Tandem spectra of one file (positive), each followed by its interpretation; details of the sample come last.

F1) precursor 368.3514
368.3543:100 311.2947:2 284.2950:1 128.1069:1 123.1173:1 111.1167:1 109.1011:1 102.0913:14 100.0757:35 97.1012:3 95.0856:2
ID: Composition C23H46NO2+; not identified further. Retention 52.1 min.
Peak assignments: 368.3543 precursor | 311.2947 C20H39O2+ | 128.1069 C7H14NO+ | 102.0913 C5H12NO+ | 100.0757 C5H10NO+ | 97.1012 C7H13+ | 95.0856 C7H11+

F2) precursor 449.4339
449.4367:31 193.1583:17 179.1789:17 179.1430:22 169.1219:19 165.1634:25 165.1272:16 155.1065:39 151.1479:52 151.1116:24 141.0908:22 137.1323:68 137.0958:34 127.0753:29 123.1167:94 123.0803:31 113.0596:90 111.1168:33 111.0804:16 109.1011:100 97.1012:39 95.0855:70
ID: Formula only (level 4): ion C30H57O2+; adduct uncertain. Retention 54.4 min.
Peak assignments: 449.4367 precursor | 193.1583 C13H21O+ | 179.1789 C13H23+ | 179.1430 C12H19O+ | 169.1219 C10H17O2+ | 165.1634 C12H21+ | 165.1272 C11H17O+ | 155.1065 C9H15O2+ | 151.1479 C11H19+ | 151.1116 C10H15O+ | 141.0908 C8H13O2+ | 137.1323 C10H17+ | 137.0958 C9H13O+ | 127.0753 C7H11O2+ | 123.1167 C9H15+ | 123.0803 C8H11O+ | 113.0596 C6H9O2+ | 111.1168 C8H15+ | 111.0804 C7H11O+ | 109.1011 C8H13+ | 97.1012 C7H13+ | 95.0855 C7H11+

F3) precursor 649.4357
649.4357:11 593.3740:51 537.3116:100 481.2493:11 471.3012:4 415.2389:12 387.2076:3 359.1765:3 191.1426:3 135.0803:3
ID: C41H62O4P+; most likely C41H61O4P as [M+H]+. No structure assigned. Retention 54.5 min.
Peak assignments: 649.4357 precursor | 593.3740 C37H54O4P+ | 537.3116 C33H46O4P+ | 481.2493 C29H38O4P+ | 415.2389 C25H36O3P+

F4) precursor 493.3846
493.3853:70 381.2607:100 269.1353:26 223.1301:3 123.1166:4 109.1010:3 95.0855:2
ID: C28H54NaO5+; most likely C28H54O5 as [M+Na]+. No structure assigned. Retention 54.2 min.
Peak assignments: 493.3853 precursor | 381.2607 C20H38NaO5+ | 269.1353 C12H22NaO5+ | 123.1166 C9H15+
Ranked candidates for C28H54O5 [M+Na]+: dioctyl 2-(8-hydroxyoctyl)-2-methylpropanedioate, CCCCCCCCOC(=O)C(C)(CCCCCCCCO)C(=O)OCCCCCCCC: 5% | 2-ethylhexyl 6-[6-(2-ethylhexoxy)-6-oxohexoxy]hexanoate, CCCCC(CC)COC(=O)CCCCCOCCCCCC(=O)OCC(CC)CCCC: 5% | other: 90%

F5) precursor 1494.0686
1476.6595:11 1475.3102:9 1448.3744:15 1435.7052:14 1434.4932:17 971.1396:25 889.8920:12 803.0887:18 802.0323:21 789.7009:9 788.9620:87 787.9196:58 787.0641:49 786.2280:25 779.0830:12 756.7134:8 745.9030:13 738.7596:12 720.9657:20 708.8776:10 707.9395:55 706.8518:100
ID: Unassigned. Retention 52.2 min.

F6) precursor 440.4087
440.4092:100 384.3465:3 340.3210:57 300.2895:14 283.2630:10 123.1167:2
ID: C27H54NO3+; most likely C27H53NO3 as [M+H]+. No structure assigned. Retention 45.3 min.
Peak assignments: 440.4092 precursor | 384.3465 C23H46NO3+ | 340.3210 C21H42NO2+ | 300.2895 C18H38NO2+ | 283.2630 C18H35O2+
Ranked candidates for C27H53NO3 [M+H]+: CCCCCCCCCCCCCCCC(=O)OCCN1C(C)(C)CC(O)CC1(C)C (in silico): 20% | other: 80%

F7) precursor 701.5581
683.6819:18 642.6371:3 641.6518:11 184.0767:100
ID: Lipid SM 34:2;O2 (C39H77N2O6P, [M+H]+); chains and positions are not fixed. Retention 48.9 min.
Peak assignments: 184.0767 C12H10NO+

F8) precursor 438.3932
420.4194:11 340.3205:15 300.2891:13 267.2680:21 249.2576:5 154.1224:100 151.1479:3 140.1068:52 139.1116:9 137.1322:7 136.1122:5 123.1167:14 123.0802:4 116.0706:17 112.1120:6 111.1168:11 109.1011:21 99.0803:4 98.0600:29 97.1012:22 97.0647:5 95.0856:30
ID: C27H52NO3+; most likely C27H51NO3 as [M+H]+. No structure assigned. Retention 50.3 min.
Peak assignments: 340.3205 C21H42NO2+ | 300.2891 C18H38NO2+ | 267.2680 C18H35O+ | 249.2576 C18H33+ | 154.1224 C9H16NO+ | 140.1068 C8H14NO+ | 139.1116 C9H15O+ | 137.1322 C10H17+ | 136.1122 C9H14N+ | 123.1167 C9H15+ | 116.0706 C5H10NO2+ | 112.1120 C7H14N+ | 111.1168 C8H15+ | 109.1011 C8H13+ | 98.0600 C5H8NO+ | 97.1012 C7H13+ | 97.0647 C6H9O+ | 95.0856 C7H11+
Ranked candidates for C27H51NO3 [M+H]+: CCCCCCCCCCCCCCCCCC(=O)ON1C(C)(C)CC(=O)CC1(C)C (in silico): 17% | other: 83%

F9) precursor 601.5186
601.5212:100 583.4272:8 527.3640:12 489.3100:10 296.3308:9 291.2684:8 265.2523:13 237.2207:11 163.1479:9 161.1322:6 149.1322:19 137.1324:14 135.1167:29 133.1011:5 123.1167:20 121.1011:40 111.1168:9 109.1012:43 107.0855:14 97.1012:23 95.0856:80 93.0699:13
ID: C39H69O4+; most likely C39H70O5 as [M+H-H2O]+. No structure assigned. Likely class: Glycerolipids. Retention 47.3 min.
Peak assignments: 601.5212 precursor | 291.2684 C20H35O+ | 265.2523 C18H33O+ | 237.2207 C16H29O+ | 163.1479 C12H19+ | 161.1322 C12H17+ | 149.1322 C11H17+ | 137.1324 C10H17+ | 135.1167 C10H15+ | 133.1011 C10H13+ | 123.1167 C9H15+ | 121.1011 C9H13+ | 111.1168 C8H15+ | 109.1012 C8H13+ | 107.0855 C8H11+ | 97.1012 C7H13+ | 95.0856 C7H11+ | 93.0699 C7H9+

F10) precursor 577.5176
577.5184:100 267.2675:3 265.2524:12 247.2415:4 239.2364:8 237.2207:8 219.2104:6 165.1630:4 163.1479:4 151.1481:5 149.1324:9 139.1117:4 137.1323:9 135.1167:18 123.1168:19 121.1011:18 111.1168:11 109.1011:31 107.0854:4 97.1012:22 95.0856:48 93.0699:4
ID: Composition C37H69O4+; not identified further. Likely class: Glycerolipids. Retention 50.8 min.
Peak assignments: 577.5184 precursor | 267.2675 C18H35O+ | 265.2524 C18H33O+ | 247.2415 C18H31+ | 239.2364 C16H31O+ | 237.2207 C16H29O+ | 219.2104 C16H27+ | 165.1630 C12H21+ | 163.1479 C12H19+ | 151.1481 C11H19+ | 149.1324 C11H17+ | 139.1117 C9H15O+ | 137.1323 C10H17+ | 135.1167 C10H15+ | 123.1168 C9H15+ | 121.1011 C9H13+ | 111.1168 C8H15+ | 109.1011 C8H13+ | 107.0854 C8H11+ | 97.1012 C7H13+ | 95.0856 C7H11+ | 93.0699 C7H9+

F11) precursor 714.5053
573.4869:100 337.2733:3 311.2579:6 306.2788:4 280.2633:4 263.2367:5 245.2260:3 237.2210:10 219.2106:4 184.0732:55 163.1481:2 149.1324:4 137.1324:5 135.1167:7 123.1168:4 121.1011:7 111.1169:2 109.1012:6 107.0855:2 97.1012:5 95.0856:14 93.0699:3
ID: Composition C39H73NO8P+; not identified further. Likely class: Glycerophospholipids. Retention 51.7 min.
Peak assignments: 573.4869 C37H65O4+ | 311.2579 C19H35O3+ | 263.2367 C18H31O+ | 237.2210 C16H29O+ | 184.0732 C5H15NO4P+ | 137.1324 C10H17+ | 135.1167 C10H15+ | 123.1168 C9H15+ | 121.1011 C9H13+ | 109.1012 C8H13+ | 97.1012 C7H13+ | 95.0856 C7H11+

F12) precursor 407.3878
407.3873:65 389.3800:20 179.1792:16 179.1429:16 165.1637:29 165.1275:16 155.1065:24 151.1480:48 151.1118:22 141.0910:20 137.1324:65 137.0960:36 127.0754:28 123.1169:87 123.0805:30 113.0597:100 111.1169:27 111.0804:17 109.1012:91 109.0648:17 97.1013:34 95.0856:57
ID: Composition C27H51O2+; not identified further. Retention 47.4 min.
Peak assignments: 407.3873 precursor | 389.3800 C27H49O+ | 179.1792 C13H23+ | 179.1429 C12H19O+ | 165.1637 C12H21+ | 165.1275 C11H17O+ | 155.1065 C9H15O2+ | 151.1480 C11H19+ | 151.1118 C10H15O+ | 141.0910 C8H13O2+ | 137.1324 C10H17+ | 137.0960 C9H13O+ | 127.0754 C7H11O2+ | 123.1169 C9H15+ | 123.0805 C8H11O+ | 113.0597 C6H9O2+ | 111.1169 C8H15+ | 111.0804 C7H11O+ | 109.1012 C8H13+ | 109.0648 C7H9O+ | 97.1013 C7H13+ | 95.0856 C7H11+

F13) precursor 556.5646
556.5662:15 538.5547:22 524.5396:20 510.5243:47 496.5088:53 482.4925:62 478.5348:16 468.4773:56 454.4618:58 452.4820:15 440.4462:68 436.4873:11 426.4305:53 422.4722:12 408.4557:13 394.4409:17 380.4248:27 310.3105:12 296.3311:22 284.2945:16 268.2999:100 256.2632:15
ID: C35H74NO3+; most likely C35H73NO3 as [M+H]+. No structure assigned. Retention 54.3 min.
Peak assignments: 556.5662 precursor | 538.5547 C35H72NO2+ | 524.5396 C34H70NO2+ | 510.5243 C33H68NO2+ | 496.5088 C32H66NO2+ | 482.4925 C31H64NO2+ | 478.5348 C33H68N+ | 468.4773 C30H62NO2+ | 454.4618 C29H60NO2+ | 452.4820 C30H62NO+ | 440.4462 C28H58NO2+ | 436.4873 C30H62N+ | 426.4305 C27H56NO2+ | 422.4722 C29H60N+ | 408.4557 C28H58N+ | 394.4409 C27H56N+ | 380.4248 C26H54N+ | 296.3311 C20H42N+ | 284.2945 C18H38NO+ | 268.2999 C18H38N+ | 256.2632 C16H34NO+

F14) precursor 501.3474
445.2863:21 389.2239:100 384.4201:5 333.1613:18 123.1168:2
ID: C31H50O3P+; most likely C31H49O3P as [M+H]+. No structure assigned. Likely class: Benzene and substituted derivatives. Retention 45.9 min.
Peak assignments: 445.2863 C27H42O3P+ | 389.2239 C23H34O3P+ | 333.1613 C19H26O3P+

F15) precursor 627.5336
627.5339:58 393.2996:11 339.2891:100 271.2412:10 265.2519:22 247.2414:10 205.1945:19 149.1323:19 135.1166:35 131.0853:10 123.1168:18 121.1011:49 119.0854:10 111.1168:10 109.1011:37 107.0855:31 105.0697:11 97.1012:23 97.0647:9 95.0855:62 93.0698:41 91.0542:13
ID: C41H71O4+; most likely C41H72O5 as [M+H-H2O]+. No structure assigned. Retention 50.4 min.
Peak assignments: 627.5339 precursor | 393.2996 C24H41O4+ | 339.2891 C21H39O3+ | 271.2412 C20H31+ | 265.2519 C18H33O+ | 247.2414 C18H31+ | 205.1945 C15H25+ | 149.1323 C11H17+ | 135.1166 C10H15+ | 131.0853 C10H11+ | 123.1168 C9H15+ | 121.1011 C9H13+ | 119.0854 C9H11+ | 111.1168 C8H15+ | 109.1011 C8H13+ | 107.0855 C8H11+ | 105.0697 C8H9+ | 97.1012 C7H13+ | 97.0647 C6H9O+ | 95.0855 C7H11+ | 93.0698 C7H9+ | 91.0542 C7H7+

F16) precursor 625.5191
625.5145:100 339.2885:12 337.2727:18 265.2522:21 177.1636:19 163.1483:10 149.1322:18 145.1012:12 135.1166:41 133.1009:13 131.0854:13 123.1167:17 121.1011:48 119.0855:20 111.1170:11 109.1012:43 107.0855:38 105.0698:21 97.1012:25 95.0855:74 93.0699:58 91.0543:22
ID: C41H69O4+; most likely C41H70O5 as [M+H-H2O]+. No structure assigned. Retention 48.3 min.
Peak assignments: 625.5145 precursor | 339.2885 C21H39O3+ | 337.2727 C21H37O3+ | 265.2522 C18H33O+ | 177.1636 C13H21+ | 163.1483 C12H19+ | 149.1322 C11H17+ | 145.1012 C11H13+ | 135.1166 C10H15+ | 133.1009 C10H13+ | 131.0854 C10H11+ | 123.1167 C9H15+ | 121.1011 C9H13+ | 119.0855 C9H11+ | 111.1170 C8H15+ | 109.1012 C8H13+ | 107.0855 C8H11+ | 105.0698 C8H9+ | 97.1012 C7H13+ | 95.0855 C7H11+ | 93.0699 C7H9+ | 91.0543 C7H7+

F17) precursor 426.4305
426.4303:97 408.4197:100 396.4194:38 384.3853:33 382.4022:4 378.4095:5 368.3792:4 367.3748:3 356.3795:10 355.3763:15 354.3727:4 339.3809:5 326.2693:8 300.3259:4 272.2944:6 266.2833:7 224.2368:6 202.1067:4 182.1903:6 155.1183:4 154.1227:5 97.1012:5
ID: C27H56NO2+; most likely C27H55NO2 as [M+H]+. No structure assigned. Retention 51.4 min.
Peak assignments: 426.4303 precursor | 408.4197 C27H54NO+ | 396.4194 C26H54NO+ | 384.3853 C24H50NO2+ | 382.4022 C25H52NO+ | 378.4095 C26H52N+ | 300.3259 C19H42NO+ | 272.2944 C17H38NO+ | 266.2833 C18H36N+ | 224.2368 C15H30N+ | 182.1903 C12H24N+ | 154.1227 C9H16NO+ | 97.1012 C7H13+

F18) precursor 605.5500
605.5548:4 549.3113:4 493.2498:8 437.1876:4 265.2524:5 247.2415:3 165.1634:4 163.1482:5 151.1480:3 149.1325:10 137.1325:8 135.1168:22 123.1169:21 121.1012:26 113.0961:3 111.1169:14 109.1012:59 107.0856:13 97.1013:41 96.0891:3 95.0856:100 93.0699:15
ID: Composition C39H73O4+; not identified further. Retention 53.4 min.
Peak assignments: 605.5548 precursor | 265.2524 C18H33O+ | 163.1482 C12H19+ | 149.1325 C11H17+ | 137.1325 C10H17+ | 135.1168 C10H15+ | 123.1169 C9H15+ | 121.1012 C9H13+ | 111.1169 C8H15+ | 109.1012 C8H13+ | 107.0856 C8H11+ | 97.1013 C7H13+ | 95.0856 C7H11+ | 93.0699 C7H9+

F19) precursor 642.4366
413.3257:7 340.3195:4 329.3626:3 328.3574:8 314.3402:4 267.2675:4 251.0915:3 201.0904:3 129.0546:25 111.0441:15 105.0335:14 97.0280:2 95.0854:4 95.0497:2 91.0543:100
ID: C38H60NO7+; most likely C38H56O7 as [M+NH4]+. No structure assigned. Retention 45.3 min.
Peak assignments: 413.3257 C24H45O5+ | 340.3195 C21H42NO2+ | 328.3574 C21H46NO+ | 267.2675 C18H35O+ | 129.0546 C6H9O3+ | 111.0441 C6H7O2+ | 105.0335 C7H5O+ | 91.0543 C7H7+
Ranked candidates for C38H56O7 [M+NH4]+: CCCCCCCCCCCCCCCCCC(=O)OCC(O)C1OC(c2ccccc2)OC2COC(c3ccccc3)OC21: 7% | CC(C)CCCCCCCCCCCCCCC(=O)OCC(O)C1OC(c2ccccc2)OC2COC(c3ccccc3)OC21: 4% | other: 89%

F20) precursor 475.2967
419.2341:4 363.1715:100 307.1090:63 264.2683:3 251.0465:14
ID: C28H44O4P+; most likely C28H43O4P as [M+H]+. No structure assigned. Retention 48.8 min.
Peak assignments: 419.2341 C24H36O4P+ | 363.1715 C20H28O4P+ | 307.1090 C16H20O4P+ | 251.0465 C12H12O4P+
Ranked candidates for C28H43O4P [M+H]+: bis(2,4-ditert-butylphenyl) hydrogen phosphate, CC(C)(C)c1ccc(OP(=O)(O)Oc2ccc(C(C)(C)C)cc2C(C)(C)C)c(C(C)(C)C)c1: 35% | other: 65%

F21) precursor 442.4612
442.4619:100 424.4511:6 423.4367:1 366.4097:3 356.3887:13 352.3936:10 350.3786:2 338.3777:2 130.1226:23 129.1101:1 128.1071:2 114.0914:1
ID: Best ion formula, uncertain: C28H60NO2+. Retention 47.2 min.
Peak assignments: 442.4619 precursor | 424.4511 C28H58NO+ | 366.4097 C25H52N+ | 356.3887 C23H50NO+ | 352.3936 C24H50N+ | 338.3777 C23H48N+ | 130.1226 C7H16NO+ | 128.1071 C7H14NO+

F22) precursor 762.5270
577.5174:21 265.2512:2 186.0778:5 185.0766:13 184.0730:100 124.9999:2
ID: C40H77NO10P+; most likely C40H76NO10P as [M+H]+. No structure assigned. Retention 50.7 min.
Peak assignments: 577.5174 C37H69O4+ | 184.0730 C5H15NO4P+

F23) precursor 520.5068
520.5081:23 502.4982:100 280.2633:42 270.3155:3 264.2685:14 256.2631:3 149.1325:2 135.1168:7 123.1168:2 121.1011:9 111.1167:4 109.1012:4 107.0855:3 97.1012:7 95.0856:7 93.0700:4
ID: Composition C34H66NO2+; not identified further. Retention 52.5 min.
Peak assignments: 520.5081 precursor | 502.4982 C34H64NO+ | 280.2633 C18H34NO+ | 264.2685 C18H34N+ | 135.1168 C10H15+ | 121.1011 C9H13+ | 109.1012 C8H13+ | 97.1012 C7H13+ | 95.0856 C7H11+

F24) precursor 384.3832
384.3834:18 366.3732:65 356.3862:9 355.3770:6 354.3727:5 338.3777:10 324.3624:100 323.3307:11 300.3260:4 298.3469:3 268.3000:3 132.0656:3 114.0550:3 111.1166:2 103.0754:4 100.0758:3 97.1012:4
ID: C24H50NO2+; most likely C24H49NO2 as [M+H]+. No structure assigned. Retention 45.0 min.
Peak assignments: 384.3834 precursor | 366.3732 C24H48NO+ | 356.3862 C23H50NO+ | 354.3727 C23H48NO+ | 338.3777 C23H48N+ | 324.3624 C22H46N+ | 323.3307 C22H43O+ | 300.3260 C19H42NO+

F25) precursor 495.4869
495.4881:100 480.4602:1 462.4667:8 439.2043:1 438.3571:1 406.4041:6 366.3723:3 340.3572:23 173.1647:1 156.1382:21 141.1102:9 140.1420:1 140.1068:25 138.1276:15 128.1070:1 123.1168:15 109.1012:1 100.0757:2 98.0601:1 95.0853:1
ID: C31H63N2O2+; most likely C31H62N2O2 as [M+H]+. No structure assigned. Retention 52.2 min.
Peak assignments: 495.4881 precursor | 406.4041 C27H52NO+ | 366.3723 C24H48NO+ | 340.3572 C22H46NO+ | 156.1382 C9H18NO+ | 140.1068 C8H14NO+ | 138.1276 C9H16N+ | 123.1168 C9H15+ | 100.0757 C5H10NO+
Ranked candidates for C31H62N2O2 [M+H]+: CCCCCCCCCCCCCCCCCCCCCC(=O)NC1CC(C)(C)N(O)C(C)(C)C1 (in silico): 22% | other: 78%

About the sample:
Organism: Homo sapiens
Mass spectrometer: LTQ Orbitrap Velos
Method: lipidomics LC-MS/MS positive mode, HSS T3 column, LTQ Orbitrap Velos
Time: 36 h
Treatment: icMERS-CoV infection
Material: primary human airway epithelial cells
Dataset: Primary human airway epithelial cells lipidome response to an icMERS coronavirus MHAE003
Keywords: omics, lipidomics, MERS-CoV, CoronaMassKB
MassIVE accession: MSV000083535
